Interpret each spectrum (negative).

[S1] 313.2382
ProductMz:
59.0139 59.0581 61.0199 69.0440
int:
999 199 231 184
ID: Composition C18H33O4-; not identified further. Elutes at 0.5 min. CE 30.

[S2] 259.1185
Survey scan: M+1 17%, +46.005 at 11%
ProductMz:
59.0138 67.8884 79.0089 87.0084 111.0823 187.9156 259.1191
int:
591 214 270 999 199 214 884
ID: Composition C12H19O6-; not identified further. Elutes at 0.5 min. CE 30.

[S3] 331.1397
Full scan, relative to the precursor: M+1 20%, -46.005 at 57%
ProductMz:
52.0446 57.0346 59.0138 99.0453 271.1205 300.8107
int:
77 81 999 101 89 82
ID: Composition C15H23O8-; not identified further. Elutes at 0.5 min. CE 30.

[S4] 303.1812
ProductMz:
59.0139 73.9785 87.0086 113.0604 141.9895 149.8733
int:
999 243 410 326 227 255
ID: Composition C15H27O6-; not identified further. Elutes at 0.6 min. CE 30.

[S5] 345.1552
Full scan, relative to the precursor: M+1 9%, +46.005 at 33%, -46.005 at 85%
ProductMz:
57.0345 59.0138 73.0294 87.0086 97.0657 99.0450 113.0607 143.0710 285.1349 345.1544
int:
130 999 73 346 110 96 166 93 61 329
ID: Composition C16H25O8-; not identified further. Elutes at 0.6 min. CE 30.

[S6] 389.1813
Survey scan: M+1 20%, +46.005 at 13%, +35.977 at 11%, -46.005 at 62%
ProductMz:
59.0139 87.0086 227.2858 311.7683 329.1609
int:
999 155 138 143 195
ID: Composition C18H29O9-; not identified further. Elutes at 0.6 min. CE 30.

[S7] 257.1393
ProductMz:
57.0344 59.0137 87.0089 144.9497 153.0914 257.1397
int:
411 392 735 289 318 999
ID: Composition C13H21O5-; not identified further. Elutes at 0.6 min. CE 30.

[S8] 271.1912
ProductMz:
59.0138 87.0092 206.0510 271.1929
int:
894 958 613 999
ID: Composition C15H27O4-; not identified further. Elutes at 0.6 min. CE 30.

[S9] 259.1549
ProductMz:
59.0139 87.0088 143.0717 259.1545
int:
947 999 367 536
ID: Composition C13H23O5-; not identified further. Elutes at 0.6 min. CE 30.

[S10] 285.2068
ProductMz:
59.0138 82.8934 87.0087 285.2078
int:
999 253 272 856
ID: Composition C16H29O4-; not identified further. Elutes at 0.6 min. CE 30.

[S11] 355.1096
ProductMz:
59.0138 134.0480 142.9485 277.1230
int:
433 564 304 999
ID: Ion C13H24ClN2O5S-, likely [M+Cl]- of C13H24N2O5S; structure open. This ion alone may not settle the call. Elutes at 0.6 min. CE 30.

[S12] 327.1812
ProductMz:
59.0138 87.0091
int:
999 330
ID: Composition C17H27O6-; not identified further. Elutes at 0.6 min. CE 30.

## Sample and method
Organism: Caenorhabditis elegans
Mass spectrometer: Thermo Orbitrap ID-X Tribrid
Preparation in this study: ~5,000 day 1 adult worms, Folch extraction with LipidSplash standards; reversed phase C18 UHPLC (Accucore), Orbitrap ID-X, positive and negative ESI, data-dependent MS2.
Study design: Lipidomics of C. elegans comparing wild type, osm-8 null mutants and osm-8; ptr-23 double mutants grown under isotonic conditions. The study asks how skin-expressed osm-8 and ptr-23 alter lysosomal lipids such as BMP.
Method: negative mode lipidomics, C18
Genotype: wild type
Time: day 1 adult
Material: whole worms (day 1 adults)
Medium: NGM plates with OP50, 51 mM NaCl
Title: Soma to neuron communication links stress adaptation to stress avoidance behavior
